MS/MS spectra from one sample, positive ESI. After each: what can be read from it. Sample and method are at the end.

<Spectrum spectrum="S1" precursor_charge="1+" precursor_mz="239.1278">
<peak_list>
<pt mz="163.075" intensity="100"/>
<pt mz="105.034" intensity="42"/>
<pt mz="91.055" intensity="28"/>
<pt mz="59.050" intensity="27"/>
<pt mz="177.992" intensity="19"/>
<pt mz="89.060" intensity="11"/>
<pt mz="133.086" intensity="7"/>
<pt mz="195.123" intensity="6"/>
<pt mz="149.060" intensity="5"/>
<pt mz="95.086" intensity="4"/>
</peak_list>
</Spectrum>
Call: Ion C13H19O4+, likely [M+H]+ of C13H18O4; structure open. Likely class: Benzene and substituted derivatives. RT = 27.5 min.
Peak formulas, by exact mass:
  59.050: C3H7O+
  89.060: C4H9O2+
  91.055: C7H7+
  95.086: C7H11+
  105.034: C7H5O+
  133.086: C6H13O3+
  149.060: C9H9O2+ (C4H10O2 lost)
  163.075: C10H11O2+ (C3H8O2 lost)

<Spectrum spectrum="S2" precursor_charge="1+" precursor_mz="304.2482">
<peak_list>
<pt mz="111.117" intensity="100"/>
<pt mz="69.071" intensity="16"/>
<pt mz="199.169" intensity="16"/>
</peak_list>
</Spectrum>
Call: The ion is C16H34NO4+. RT = 27.7 min.
Peak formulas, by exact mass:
  69.071: C5H9+
  111.117: C8H15+
  199.169: C12H23O2+

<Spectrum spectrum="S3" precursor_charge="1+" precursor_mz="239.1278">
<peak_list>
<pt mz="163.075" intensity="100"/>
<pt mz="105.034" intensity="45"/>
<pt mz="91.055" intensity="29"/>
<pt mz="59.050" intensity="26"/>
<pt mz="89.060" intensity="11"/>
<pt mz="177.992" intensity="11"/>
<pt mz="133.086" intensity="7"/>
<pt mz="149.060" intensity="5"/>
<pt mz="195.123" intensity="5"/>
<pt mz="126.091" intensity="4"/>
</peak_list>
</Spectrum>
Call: Ion C13H19O4+, likely [M+H]+ of C13H18O4; structure open. RT = 28.1 min.
Peak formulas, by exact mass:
  59.050: C3H7O+
  89.060: C4H9O2+
  91.055: C7H7+
  105.034: C7H5O+
  133.086: C6H13O3+
  149.060: C9H9O2+ (C4H10O2 lost)
  163.075: C10H11O2+ (C3H8O2 lost)

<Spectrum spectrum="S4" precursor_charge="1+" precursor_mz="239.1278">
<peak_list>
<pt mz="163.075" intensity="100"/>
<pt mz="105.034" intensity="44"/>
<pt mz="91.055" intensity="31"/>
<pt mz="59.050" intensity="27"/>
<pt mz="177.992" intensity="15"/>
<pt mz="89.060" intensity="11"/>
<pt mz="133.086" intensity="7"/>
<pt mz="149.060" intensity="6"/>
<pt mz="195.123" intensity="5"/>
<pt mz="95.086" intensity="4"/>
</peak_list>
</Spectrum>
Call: Ion C13H19O4+, likely [M+H]+ of C13H18O4; structure open. RT = 27.8 min.
Peak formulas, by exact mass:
  59.050: C3H7O+
  89.060: C4H9O2+
  91.055: C7H7+
  95.086: C7H11+
  105.034: C7H5O+
  133.086: C6H13O3+
  149.060: C9H9O2+ (C4H10O2 lost)
  163.075: C10H11O2+ (C3H8O2 lost)

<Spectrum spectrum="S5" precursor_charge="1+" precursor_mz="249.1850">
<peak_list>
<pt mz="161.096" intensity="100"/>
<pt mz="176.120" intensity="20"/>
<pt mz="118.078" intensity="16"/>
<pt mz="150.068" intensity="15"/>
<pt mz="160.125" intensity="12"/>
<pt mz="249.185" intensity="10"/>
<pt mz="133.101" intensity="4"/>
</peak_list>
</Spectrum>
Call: The ion is C16H25O2+. Possibly formed in the source. RT = 27.4 min.
Peak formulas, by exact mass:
  118.078: C9H10+•
  133.101: C10H13+
  150.068: C9H10O2+•
  160.125: C12H16+•
  161.096: C11H13O+ (C5H12O lost)
  176.120: C12H16O+•
  249.185: C16H25O2+ precursor

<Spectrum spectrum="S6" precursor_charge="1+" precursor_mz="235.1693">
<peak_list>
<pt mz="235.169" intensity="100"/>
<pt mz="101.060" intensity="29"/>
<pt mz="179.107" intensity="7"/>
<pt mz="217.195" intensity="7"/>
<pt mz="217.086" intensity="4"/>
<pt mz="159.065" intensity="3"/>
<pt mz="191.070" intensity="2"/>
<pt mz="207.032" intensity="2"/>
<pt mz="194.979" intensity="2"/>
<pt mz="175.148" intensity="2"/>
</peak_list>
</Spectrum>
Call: The ion is C15H23O2+. RT = 27.3 min.
Peak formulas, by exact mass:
  101.060: C5H9O2+
  175.148: C13H19+ (C2H4O2 lost)
  179.107: C11H15O2+ (C4H8 lost)
  235.169: C15H23O2+ precursor

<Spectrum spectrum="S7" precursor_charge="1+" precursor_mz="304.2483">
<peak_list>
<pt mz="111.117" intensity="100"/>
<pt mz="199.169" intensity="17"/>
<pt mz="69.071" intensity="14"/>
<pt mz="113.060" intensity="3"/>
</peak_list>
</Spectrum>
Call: The ion is C16H34NO4+. RT = 28.0 min.
Peak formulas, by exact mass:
  69.071: C5H9+
  111.117: C8H15+
  199.169: C12H23O2+

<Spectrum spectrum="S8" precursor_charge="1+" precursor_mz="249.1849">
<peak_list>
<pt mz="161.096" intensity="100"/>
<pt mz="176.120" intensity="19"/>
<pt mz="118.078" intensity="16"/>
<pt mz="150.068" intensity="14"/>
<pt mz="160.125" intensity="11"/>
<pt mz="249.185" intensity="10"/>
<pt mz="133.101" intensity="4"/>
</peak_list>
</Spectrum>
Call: The ion is C16H25O2+. RT = 28.0 min.
Peak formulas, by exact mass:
  118.078: C9H10+•
  150.068: C9H10O2+•
  160.125: C12H16+•
  161.096: C11H13O+ (C5H12O lost)
  176.120: C12H16O+•
  249.185: C16H25O2+ precursor

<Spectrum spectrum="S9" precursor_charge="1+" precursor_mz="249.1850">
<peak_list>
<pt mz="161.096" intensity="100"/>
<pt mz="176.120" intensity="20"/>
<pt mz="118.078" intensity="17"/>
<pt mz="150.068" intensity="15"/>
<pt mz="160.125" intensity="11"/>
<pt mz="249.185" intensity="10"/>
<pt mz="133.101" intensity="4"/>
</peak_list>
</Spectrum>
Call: The ion is C16H25O2+. RT = 27.7 min.
Peak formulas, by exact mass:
  118.078: C9H10+•
  150.068: C9H10O2+•
  160.125: C12H16+•
  161.096: C11H13O+ (C5H12O lost)
  176.120: C12H16O+•
  249.185: C16H25O2+ precursor

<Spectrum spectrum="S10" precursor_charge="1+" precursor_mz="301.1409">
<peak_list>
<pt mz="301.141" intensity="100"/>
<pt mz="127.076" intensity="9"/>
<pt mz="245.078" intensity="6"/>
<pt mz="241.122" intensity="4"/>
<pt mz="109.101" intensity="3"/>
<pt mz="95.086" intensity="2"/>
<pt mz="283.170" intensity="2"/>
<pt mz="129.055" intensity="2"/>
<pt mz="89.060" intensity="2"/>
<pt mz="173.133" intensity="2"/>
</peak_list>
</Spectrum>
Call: Ion C16H22NaO4+, likely [M+Na]+ of C16H22O4; structure open. RT = 28.1 min.
Peak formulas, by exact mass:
  95.086: C7H11+
  109.101: C8H13+
  127.076: C7H11O2+
  129.055: C6H9O3+
  173.133: C13H17+
  245.078: C12H14NaO4+ (C4H8 lost)
  301.141: C16H22NaO4+ precursor

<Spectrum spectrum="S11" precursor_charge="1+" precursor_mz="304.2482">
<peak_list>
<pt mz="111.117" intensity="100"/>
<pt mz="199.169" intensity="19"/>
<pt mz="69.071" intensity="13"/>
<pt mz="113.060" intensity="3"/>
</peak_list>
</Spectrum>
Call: The ion is C16H34NO4+. RT = 27.4 min.
Peak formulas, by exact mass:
  69.071: C5H9+
  111.117: C8H15+
  199.169: C12H23O2+

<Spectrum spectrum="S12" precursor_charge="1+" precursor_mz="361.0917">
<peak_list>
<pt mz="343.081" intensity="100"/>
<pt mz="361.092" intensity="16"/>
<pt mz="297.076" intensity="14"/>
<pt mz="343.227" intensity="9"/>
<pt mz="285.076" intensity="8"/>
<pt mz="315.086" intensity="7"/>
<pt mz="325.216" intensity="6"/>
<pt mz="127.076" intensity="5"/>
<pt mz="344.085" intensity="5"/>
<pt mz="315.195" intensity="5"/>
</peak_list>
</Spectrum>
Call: Ion C18H17O8+, likely [M+H]+ of C18H16O8; structure open. RT = 28.1 min.
Possible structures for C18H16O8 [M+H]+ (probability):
  versiconol, O=C1c2cc(O)cc(O)c2C(=O)c2c1cc(O)c(C(CO)CCO)c2O (13%)
  Cc1cc(O)c(C=O)c2c1COc1c(CO)c(O)c3c(c1O2)C(O)OC3 (8%)
  not listed (79%)
Peak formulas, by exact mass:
  127.076: C7H11O2+
  285.076: C16H13O5+ (C2H4O3 lost)
  297.076: C17H13O5+ (CH2O2 + H2O lost)
  315.086: C17H15O6+ (CH2O2 lost)
  343.081: C18H15O7+ (H2O lost)
  361.092: C18H17O8+ precursor

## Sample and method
Organism: Aspergillus nidulans
Acquired on: Q Exactive
Preparation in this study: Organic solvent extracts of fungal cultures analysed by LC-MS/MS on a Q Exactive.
Strain: FGSC A4
Genotype: wild type
Extract: organic solvent extract
Title: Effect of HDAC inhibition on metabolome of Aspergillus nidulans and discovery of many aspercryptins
